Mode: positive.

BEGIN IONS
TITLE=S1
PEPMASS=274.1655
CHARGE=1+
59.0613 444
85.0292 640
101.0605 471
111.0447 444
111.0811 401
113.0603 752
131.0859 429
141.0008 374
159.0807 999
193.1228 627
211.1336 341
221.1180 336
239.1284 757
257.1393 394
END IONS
Level 3: CAR 6:1;O | C13H23NO5 | [M+H]+. Elutes at 107 s.
Peak formulas, by exact mass: 85.0292 C4H5O2+ | 101.0605 C5H9O2+ | 111.0447 C6H7O2+ | 111.0811 C7H11O+ | 113.0603 C6H9O2+ | 131.0859 C10H11+ | 159.0807 C11H11O+ | 193.1228 C12H17O2+ (CH7NO3 lost) | 211.1336 C12H19O3+ (CH5NO2 lost) | 221.1180 C13H17O3+ (2 H2O + NH3 lost) | 239.1284 C13H19O4+ (H2O + NH3 lost) | 257.1393 C13H21O5+ (NH3 lost)

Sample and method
Species: Homo sapiens
Mass spectrometer: Q-Exactive
Preparation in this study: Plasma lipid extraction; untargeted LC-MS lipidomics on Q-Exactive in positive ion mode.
Method: positive mode LC-MS, Q-Exactive
Material: plasma
Clinical group: normal control
Project: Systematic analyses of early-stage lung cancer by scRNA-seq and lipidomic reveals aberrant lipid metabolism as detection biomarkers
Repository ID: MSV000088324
